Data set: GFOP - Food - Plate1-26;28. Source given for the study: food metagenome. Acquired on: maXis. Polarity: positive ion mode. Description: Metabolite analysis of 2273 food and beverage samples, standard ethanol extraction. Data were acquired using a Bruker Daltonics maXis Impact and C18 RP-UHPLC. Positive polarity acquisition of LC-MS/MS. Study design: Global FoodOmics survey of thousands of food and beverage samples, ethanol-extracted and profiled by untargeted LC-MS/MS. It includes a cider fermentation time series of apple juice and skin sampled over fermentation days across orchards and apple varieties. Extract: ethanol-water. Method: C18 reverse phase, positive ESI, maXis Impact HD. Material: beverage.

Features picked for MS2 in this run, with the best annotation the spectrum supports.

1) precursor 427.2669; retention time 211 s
    86.0971 = 0.136 [C5H12N+]
    112.0874 = 0.082 [C5H10N3+]
    115.0868 = 0.045 [C5H11N2O+]
    120.0813 = 0.498
    121.0851 = 0.042
    129.0669 = 0.123 [C5H9N2O2+]
    136.0761 = 0.077 [C8H10NO+]
    144.1027 = 0.308 [C7H14NO2+]
    158.0944 = 0.171
    161.1276 = 0.038
    169.0968 = 0.058
    182.0817 = 0.033 [C9H12NO3+]
    186.1242 = 0.806 [C8H16N3O2+]
    187.1274 = 0.093
    197.1291 = 0.614 [C10H17N2O2+]
    198.1324 = 0.079
    203.1504 = 0.035 [C8H19N4O2+]
    215.1391 = 0.037 [C10H19N2O3+]
    219.1486 = 0.130
    225.1245 = 0.034 [C11H17N2O3+]
    299.2079 = 0.072 [C14H27N4O3+ loss of C5H8N2O2]
    385.2439 = 0.039
    410.2413 = 0.040 [C19H32N5O5+ loss of NH3]
    427.2665 = 1.000 [precursor]
-> C19H35N6O5+; most likely C19H34N6O5 as [M+H]+. No structure assigned. Estimated probability 0.95.
Possible structures for C19H34N6O5 [M+H]+ (probability): CCOC(=O)C(CCCN=C(N)N)NC(=O)C(NC(=O)C1CCC(=O)N1)C(C)CC (in silico), p=0.09; CCOC(=O)C(CCCN=C(N)N)NC(=O)C(CC(C)C)NC(=O)C1CCC(=O)N1 (in silico), p=0.08; other, p=0.83

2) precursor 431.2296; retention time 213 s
    120.0672 = 0.123
    120.0795 = 0.115
    127.0871 = 0.108 [C6H11N2O+]
    130.0631 = 0.107
    143.0735 = 0.055
    144.0812 = 0.067 [C10H10N+]
    156.0816 = 0.234 [C11H10N+]
    158.0972 = 1.000 [C11H12N+]
    159.0993 = 0.135
    168.0811 = 0.242 [C12H10N+]
    170.0602 = 0.100 [C11H8NO+]
    170.0966 = 0.048 [C12H12N+]
    183.1133 = 0.058 [C9H15N2O2+]
    185.1077 = 0.535 [C12H13N2+]
    186.1124 = 0.068
    196.0762 = 0.266 [C13H10NO+]
    213.1033 = 0.073 [C13H13N2O+]
    217.1335 = 0.093 [C13H17N2O+]
    229.1189 = 0.046 [C10H17N2O4+]
    257.1139 = 0.140 [C11H17N2O5+ loss of C11H14N2]
    267.1498 = 0.042 [C17H19N2O+ loss of C5H12N2O4]
    284.1759 = 0.164 [C17H22N3O+ loss of C5H9NO4]
-> C22H31N4O5+; most likely C22H30N4O5 as [M+H]+. No structure assigned. Estimated probability 0.93.
Possible structures for C22H30N4O5 [M+H]+ (probability): CC1NC(C(=O)NC(C(=O)NC(C(=O)O)C(C)O)C(C)C)Cc2c1[nH]c1ccccc21 (in silico), p=0.22; other, p=0.78

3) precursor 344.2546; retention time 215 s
    70.0663 = 0.170 [C4H8N+]
    72.0803 = 0.063 [C4H10N+]
    86.0974 = 1.000 [C5H12N+]
    87.1009 = 0.057
    110.0725 = 0.098 [C5H8N3+]
    120.0807 = 0.106
    132.1031 = 0.040 [C6H14NO2+]
    156.0775 = 0.242 [C6H10N3O2+ loss of C11H24O2]
    183.1491 = 0.279 [C10H19N2O+ loss of C7H15NO3]
    185.1653 = 0.291 [C10H21N2O+ loss of C7H13NO3]
    187.1458 = 0.058 [C9H19N2O2+ loss of C8H15NO2]
    199.1806 = 0.216 [C11H23N2O+ loss of C6H11NO3]
    229.1554 = 0.083 [C11H21N2O3+ loss of C6H13NO]
    231.1697 = 0.159
    233.1477 = 0.049
    235.1183 = 0.059
    245.1891 = 0.085
    253.1297 = 0.059
-> C17H34N3O4+; most likely C17H33N3O4 as [M+H]+. No structure assigned. Estimated probability 0.95.

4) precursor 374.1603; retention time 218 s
    86.0971 = 0.147 [C5H12N+]
    120.0818 = 0.084
    123.0444 = 0.538 [C7H7O2+]
    142.1236 = 0.201 [C8H16NO+]
    147.0453 = 0.093 [C9H7O2+]
    150.0921 = 0.671 [C9H12NO+]
    151.0394 = 0.140 [C8H7O3+]
    151.0938 = 0.068
    163.0393 = 0.123 [C9H7O3+]
    175.0763 = 0.223 [C11H11O2+ loss of C9H13NO4]
    177.0557 = 0.095 [C10H9O3+ loss of C10H15NO3]
    177.0911 = 0.374 [C11H13O2+ loss of C9H11NO4]
    179.0706 = 0.073 [C10H11O3+ loss of C10H13NO3]
    179.1204 = 0.085
    187.0760 = 0.070 [C12H11O2+ loss of C8H13NO4]
    199.0779 = 0.073
    204.1027 = 0.445 [C12H14NO2+ loss of C8H10O4]
    205.0867 = 0.108 [C12H13O3+ loss of C8H11NO3]
    215.1415 = 0.078
    217.0862 = 0.070 [C13H13O3+ loss of C7H11NO3]
    222.1137 = 1.000 [C12H16NO3+ loss of C8H8O3]
    223.1174 = 0.079
    234.1134 = 0.142 [C13H16NO3+ loss of C7H8O3]
    243.1339 = 0.071
    285.0779 = 0.117 [C16H13O5+ loss of C4H11NO]
    339.1216 = 0.088
    356.1519 = 0.149 [C20H22NO5+ loss of H2O]
    374.1583 = 0.079 [precursor]
-> C20H24NO6+; most likely C20H23NO6 as [M+H]+. No structure assigned. Estimated probability 0.95.
Possible structures for C20H23NO6 [M+H]+ (probability): Oc1ccc(C2Oc3cc(O)c(C4CCCCN4)c(O)c3CC2O)cc1O (in silico), p=0.08; Oc1ccc(C2Oc3c(c(O)cc(O)c3C3CCCCN3)CC2O)cc1O (in silico), p=0.04; other, p=0.88

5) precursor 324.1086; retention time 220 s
    117.0341 = 0.057 [C8H5O+]
    135.0448 = 0.210 [C8H7O2+ loss of C7H11NO5]
    145.0290 = 0.142 [C9H5O2+ loss of C6H13NO5]
    163.0396 = 1.000 [C9H7O3+ loss of C6H11NO4]
    164.0432 = 0.082
-> C15H18NO7+; most likely C15H14O7 as [M+NH4]+. No structure assigned. Estimated probability 0.96.
Possible structures for C15H14O7 [M+NH4]+ (probability): Leucocyanidin, Oc1cc(O)c2c(c1)OC(c1ccc(O)c(O)c1)C(O)C2O, p=0.14; Melacacidin, Oc1ccc(C2Oc3c(ccc(O)c3O)C(O)C2O)cc1O, p=0.11; other, p=0.75

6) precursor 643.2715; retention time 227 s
    120.0822 = 0.181
    136.0760 = 0.158 [C8H10NO+]
    139.0406 = 0.087 [C7H7O3+]
    163.0383 = 0.104 [C7H5N3O2+•]
    165.0555 = 0.069 [C9H9O3+]
    166.0869 = 0.109 [C9H12NO2+]
    183.1539 = 0.066
    197.1304 = 0.096 [C10H17N2O2+]
    216.0989 = 0.373 [C8H14N3O4+]
    217.0993 = 0.082
    235.1081 = 1.000 [C12H15N2O3+]
    236.1105 = 0.122
    263.1030 = 0.430 [C13H15N2O4+]
    264.1052 = 0.076
    276.1361 = 0.181 [C14H18N3O3+]
    277.1165 = 0.216 [C9H17N4O6+]
    317.1117 = 0.124 [C11H17N4O7+]
    328.2234 = 0.110
    332.1244 = 0.115
    349.1511 = 0.103
    350.1354 = 0.108 [C16H20N3O6+]
    364.1497 = 0.150
    381.1758 = 0.104
    460.1850 = 0.072 [C21H26N5O7+ loss of C9H13NO3]
    640.3153 = 0.084
    641.2328 = 0.069
    641.3167 = 0.081
    641.3535 = 0.086
-> C30H39N6O10+; most likely C30H38N6O10 as [M+H]+. No structure assigned. Estimated probability 0.92.
Possible structures for C30H38N6O10 [M+H]+ (probability): NC(=O)CCC(NC(=O)C(CO)NC(=O)C(Cc1ccccc1)NC(=O)C(N)CC(=O)O)C(=O)NC(Cc1ccccc1)C(=O)O (in silico), p=0.14; other, p=0.86

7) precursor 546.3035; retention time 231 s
    86.0981 = 0.074
    112.0865 = 0.027 [C5H10N3+]
    120.0817 = 0.099
    129.0679 = 0.019
    136.0756 = 0.065 [C8H10NO+]
    166.0874 = 0.059 [C9H12NO2+]
    181.0986 = 0.026 [C9H13N2O2+]
    187.1086 = 0.030 [C8H15N2O3+]
    209.0935 = 0.024 [C10H13N2O3+]
    218.1033 = 0.039
    226.1174 = 0.028
    240.1456 = 0.076
    251.1153 = 0.085 [C11H15N4O3+]
    261.1611 = 0.021 [C15H21N2O2+]
    268.1409 = 0.282 [C11H18N5O3+]
    269.1331 = 0.028 [C21H17+]
    279.1709 = 0.067 [C15H23N2O3+]
    286.1519 = 0.068 [C11H20N5O4+]
    299.1395 = 0.017 [C17H19N2O3+]
    317.1042 = 0.022 [C17H17O6+]
    336.2043 = 0.047 [C16H26N5O3+]
    353.2307 = 0.039 [C16H29N6O3+ loss of C10H11NO3]
    364.1961 = 0.019 [C12H26N7O6+ loss of C14H14]
    381.2273 = 0.027
    399.2350 = 0.192 [C17H31N6O5+ loss of C9H9NO]
    400.2373 = 0.038
    433.2198 = 0.030 [C20H29N6O5+ loss of C6H11NO]
    546.3036 = 1.000 [precursor]
-> C26H40N7O6+; most likely C26H39N7O6 as [M+H]+. No structure assigned. Estimated probability 0.94.
Possible structures for C26H39N7O6 [M+H]+ (probability): CC(C)CC(NC(=O)C(CCCNC(=N)N)NC(=O)C1CCC(=O)N1)C(=O)NC(Cc1ccccc1)C(=O)O (in silico), p=0.09; CCC(C)C(NC(=O)C(CCCNC(=N)N)NC(=O)C1CCC(=O)N1)C(=O)NC(Cc1ccccc1)C(=O)O (in silico), p=0.08; other, p=0.83

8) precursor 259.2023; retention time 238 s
    72.0821 = 0.376 [C4H10N+ loss of C9H17NO3]
    86.0977 = 1.000 [C5H12N+ loss of C8H15NO3]
    87.1002 = 0.050
    144.1024 = 0.092 [C7H14NO2+ loss of C6H13NO]
    146.1193 = 0.108
    159.0820 = 0.047
    160.1341 = 0.824 [C8H18NO2+ loss of C5H9NO]
    184.0755 = 0.042
    185.1687 = 0.046
-> C13H27N2O3+; most likely C13H26N2O3 as [M+H]+. No structure assigned. Class: Carboxylic acids and derivatives. Estimated probability 0.99.
Possible structures for C13H26N2O3 [M+H]+ (probability): CCOC(=O)C(NC(=O)C(N)C(C)C)C(C)CC (in silico), p=0.13; other, p=0.87

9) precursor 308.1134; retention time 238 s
    119.0506 = 0.204 [C8H7O+ loss of C7H11NO5]
    127.0408 = 0.040
    147.0449 = 1.000 [C9H7O2+ loss of C6H11NO4]
    148.0477 = 0.115
-> The ion is C15H18NO6+. Estimated probability 0.99.

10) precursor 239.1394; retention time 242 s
    109.0762 = 0.074 [C6H9N2+ loss of C6H10O3]
    123.0930 = 0.071 [C7H11N2+ loss of C5H8O3]
    124.0991 = 0.051
    125.1074 = 0.200 [C7H13N2+ loss of C5H6O3]
    137.0716 = 0.074 [C7H9N2O+ loss of C5H10O2]
    138.0806 = 0.046
    139.0879 = 0.061 [C7H11N2O+ loss of C5H8O2]
    151.0867 = 0.120 [C8H11N2O+ loss of C4H8O2]
    152.0948 = 1.000 [C8H12N2O+•]
    153.1024 = 0.604 [C8H13N2O+ loss of C4H6O2]
    165.1020 = 0.073
    195.1498 = 0.375 [C11H19N2O+ loss of CO2]
    196.0848 = 0.182 [C9H12N2O3+•]
    221.1278 = 0.043
    239.1381 = 0.077 [precursor]
-> C12H19N2O3+; most likely C12H18N2O3 as [M+H]+. No structure assigned. Class: Diazines. Estimated probability 0.91.

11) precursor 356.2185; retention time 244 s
    84.0451 = 0.200 [C4H6NO+]
    86.0975 = 0.851 [C5H12N+]
    87.1013 = 0.053
    123.0443 = 0.084 [C7H7O2+]
    129.0663 = 0.401 [C5H9N2O2+]
    132.1022 = 0.313 [C6H14NO2+]
    151.0398 = 0.138 [C8H7O3+]
    169.1327 = 0.048
    176.1280 = 0.058 [C8H18NO3+ loss of C9H12N2O2]
    197.1293 = 1.000 [C10H17N2O2+ loss of C7H13NO3]
    198.1320 = 0.067
    199.1817 = 0.093 [C11H23N2O+ loss of C6H7NO4]
-> The ion is C17H30N3O5+. Estimated probability 1.00.

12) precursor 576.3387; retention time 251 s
    70.0672 = 0.055
    72.0824 = 0.085
    86.0972 = 0.121 [C5H12N+]
    120.0815 = 0.119
    166.0874 = 0.070 [C9H12NO2+]
    169.1349 = 0.287 [C9H17N2O+]
    171.1137 = 0.490 [C8H15N2O2+]
    185.1656 = 0.147 [C10H21N2O+]
    197.1287 = 0.418 [C10H17N2O2+]
    199.1081 = 0.853 [C9H15N2O3+]
    199.1806 = 0.145 [C11H23N2O+]
    200.1123 = 0.096
    213.1617 = 0.113 [C11H21N2O2+]
    227.1768 = 0.091 [C12H23N2O2+]
    269.0453 = 0.139 [C15H9O5+]
    279.1710 = 0.230 [C15H23N2O3+]
    280.1685 = 0.155
    298.1756 = 1.000
    299.1795 = 0.181
    310.2126 = 0.142 [C16H28N3O3+]
    383.2683 = 0.103 [C19H35N4O4+ loss of C10H11NO3]
    411.2595 = 0.232
    412.2627 = 0.086
    421.0919 = 0.231
    422.0965 = 0.082
    475.2905 = 0.080
    573.1360 = 0.055
    576.3405 = 0.270 [precursor]
-> C29H46N5O7+; most likely C29H45N5O7 as [M+H]+. No structure assigned. Estimated probability 0.93.
Possible structures for C29H45N5O7 [M+H]+ (probability): CCC(C)C(NC(=O)C(NC(=O)C1CCCN1C(=O)C(N)C(C)O)C(C)C)C(=O)NC(Cc1ccccc1)C(=O)O (in silico), p=0.10; CC(C)CC(NC(=O)C(NC(=O)C1CCCN1C(=O)C(N)C(C)O)C(C)C)C(=O)NC(Cc1ccccc1)C(=O)O (in silico), p=0.06; other, p=0.84

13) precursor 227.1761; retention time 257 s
    69.0708 = 0.059 [C5H9+ loss of C7H14N2O2]
    72.0455 = 0.088 [C3H6NO+ loss of C9H17NO]
    84.0817 = 0.040 [C5H10N+ loss of C7H13NO2]
    86.0975 = 0.755 [C5H12N+ loss of C7H11NO2]
    98.0976 = 0.145 [C6H12N+ loss of C6H11NO2]
    113.0348 = 0.134 [C4H5N2O2+ loss of C8H18]
    114.0439 = 0.065
    114.0921 = 0.427 [C6H12NO+ loss of C6H11NO]
    126.0936 = 0.044
    154.1599 = 1.000 [C10H20N+ loss of C2H3NO2]
    155.1618 = 0.083
    182.1551 = 0.223 [C11H20NO+ loss of CH3NO]
    199.1796 = 0.133
    227.1760 = 0.140 [precursor]
-> The ion is C12H23N2O2+. Estimated probability 1.00.

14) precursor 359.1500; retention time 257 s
    86.0983 = 0.049
    105.0710 = 0.052 [C8H9+]
    119.0491 = 0.051 [C8H7O+]
    123.0453 = 0.187 [C7H7O2+]
    135.0449 = 0.085 [C8H7O2+]
    139.0385 = 0.087
    147.0449 = 0.110 [C9H7O2+]
    151.0390 = 1.000 [C8H7O3+]
    152.0437 = 0.104
    154.0858 = 0.073
    165.0541 = 0.137
    169.1359 = 0.060
    173.0626 = 0.042
    182.0836 = 0.075
    193.0494 = 0.053 [C10H9O4+ loss of C10H14O2]
    207.0674 = 0.088 [C11H11O4+ loss of C9H12O2]
    207.1031 = 0.127 [C12H15O3+ loss of C8H8O3]
    215.0729 = 0.044
    303.0857 = 0.182
-> C20H23O6+; most likely C20H22O6 as [M+H]+. No structure assigned. Estimated probability 0.92.
Possible structures for C20H22O6 [M+H]+ (probability): 8-Prenylcatechin, CC(C)=CCc1c(O)cc(O)c2c1OC(c1ccc(O)c(O)c1)C(O)C2, p=0.07; 6-Prenylcatechin, CC(C)=CCc1c(O)cc2c(c1O)CC(O)C(c1ccc(O)c(O)c1)O2, p=0.04; other, p=0.89

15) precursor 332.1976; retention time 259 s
    120.0813 = 0.047
    130.0664 = 0.088 [C9H8N+]
    132.0804 = 0.131 [C9H10N+]
    136.0768 = 0.044 [C8H10NO+ loss of C10H16N2O2]
    143.0725 = 0.153
    144.0812 = 0.099 [C10H10N+ loss of C8H16N2O3]
    146.0611 = 0.058 [C9H8NO+ loss of C9H18N2O2]
    149.0611 = 0.088 [C9H9O2+ loss of C9H17N3O]
    159.0924 = 0.266 [C10H11N2+ loss of C8H15NO3]
    160.0957 = 0.050
    170.0618 = 0.045 [C11H8NO+ loss of C7H18N2O2]
    172.1145 = 0.061
    174.0928 = 0.299 [C11H12NO+ loss of C7H14N2O2]
    175.0964 = 0.042
    216.1023 = 1.000 [C13H14NO2+ loss of C5H12N2O]
    217.1060 = 0.101
    233.1272 = 0.102
-> C18H26N3O3+; most likely C18H25N3O3 as [M+H]+. No structure assigned. Estimated probability 0.98.
Possible structures for C18H25N3O3 [M+H]+ (probability): CCOC(=O)C(Cc1c[nH]c2ccccc12)NC(=O)C(N)C(C)C (in silico), p=0.22; other, p=0.78

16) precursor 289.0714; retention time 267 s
    117.0334 = 0.041 [C8H5O+ loss of C7H8O5]
    123.0459 = 0.052
    135.0446 = 0.111 [C8H7O2+ loss of C7H6O4]
    145.0291 = 0.084 [C9H5O2+ loss of C6H8O4]
    153.0190 = 1.000 [C7H5O4+ loss of C8H8O2]
    154.0244 = 0.098
    163.0401 = 0.438 [C9H7O3+ loss of C6H6O3]
    289.0688 = 0.083 [precursor]
-> [M+H]+ of Eriodictyol (C15H12O6); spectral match. O=C1CC(c2ccc(O)c(O)c2)Oc2cc(O)cc(O)c21 The isomer O=C1c2cc(O)cc(O)c2OCC1c1ccc(O)c(O)c1 fits about as well.

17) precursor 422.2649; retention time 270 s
    86.0977 = 0.049 [C5H12N+]
    120.0815 = 0.161
    136.0762 = 1.000 [C8H10NO+]
    137.0805 = 0.103
    160.1338 = 0.176 [C8H18NO2+]
    235.1445 = 0.232 [C13H19N2O2+ loss of C9H17NO3]
    263.0831 = 0.052
    271.0595 = 0.046
-> C22H36N3O5+; most likely C22H35N3O5 as [M+H]+. No structure assigned. Estimated probability 0.96.
Possible structures for C22H35N3O5 [M+H]+ (probability): CCOC(=O)C(CC(C)C)NC(=O)C(NC(=O)C(N)Cc1ccc(O)cc1)C(C)C (in silico), p=0.12; other, p=0.88

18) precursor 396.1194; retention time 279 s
    136.0752 = 0.054
    206.0864 = 0.053
    235.0869 = 0.050 [C15H11N2O+ loss of C5H7NO5]
    263.0823 = 1.000 [C16H11N2O2+ loss of C4H7NO4]
    264.0861 = 0.224
    281.0934 = 0.266 [C16H13N2O3+ loss of C4H5NO3]
    282.0964 = 0.046
    291.0779 = 0.044 [C17H11N2O3+ loss of C3H7NO3]
    309.0871 = 0.215 [C17H13N2O4+ loss of C3H5NO2]
    310.0870 = 0.051
-> C20H18N3O6+; most likely C20H17N3O6 as [M+H]+. No structure assigned. Estimated probability 0.90.
Possible structures for C20H17N3O6 [M+H]+ (probability): O=C(NC(CO)C(=O)O)c1cc2c([nH]c3ccccc32)c(-c2ccc(CO)o2)n1 (in silico), p=0.20; other, p=0.80

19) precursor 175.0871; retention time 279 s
    79.0547 = 0.024 [C6H7+ loss of C4H4N2O]
    93.0353 = 0.062
    94.0290 = 0.051
    96.0455 = 0.027 [C5H6NO+ loss of C5H5N]
    105.0461 = 0.025 [C6H5N2+ loss of C4H6O]
    106.0674 = 0.055
    131.0607 = 0.080 [C8H7N2+ loss of C2H4O]
    132.0687 = 0.111 [C8H8N2+•]
    133.0767 = 0.029
    134.0603 = 0.181
    145.0751 = 0.094
    146.0833 = 0.105
    147.0930 = 0.284 [C9H11N2+ loss of CO]
    175.0877 = 1.000 [precursor]
-> Level 3: related to the [M+H]+ ion of 1,7-dimethyl-1H-indole-3-carbaldehyde, Cc1cccc2c(C=O)cn(C)c12, with +N -CH (+0.9952 Da). So [M+H]+ of C10H10N2O. The link is tentative.

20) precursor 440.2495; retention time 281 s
    85.0294 = 0.128 [C4H5O2+]
    97.0279 = 0.055 [C5H5O2+]
    99.0441 = 0.136 [C5H7O2+]
    103.0404 = 0.460 [C4H7O3+]
    109.0286 = 0.113 [C6H5O2+]
    120.0808 = 0.166
    127.0400 = 1.000 [C6H7O3+]
    128.0428 = 0.078
    145.0509 = 0.474 [C6H9O4+]
    163.0595 = 0.121
    184.0788 = 0.044
    187.0627 = 0.049
    194.1168 = 0.068
    205.0705 = 0.067 [C8H13O6+]
    271.0801 = 0.050
    307.1046 = 0.043
    335.1404 = 0.089
    383.2084 = 0.045
    385.1881 = 0.043
    438.2553 = 0.073
-> C19H38NO10+; most likely C19H34O10 as [M+NH4]+. No structure assigned. Estimated probability 0.95.
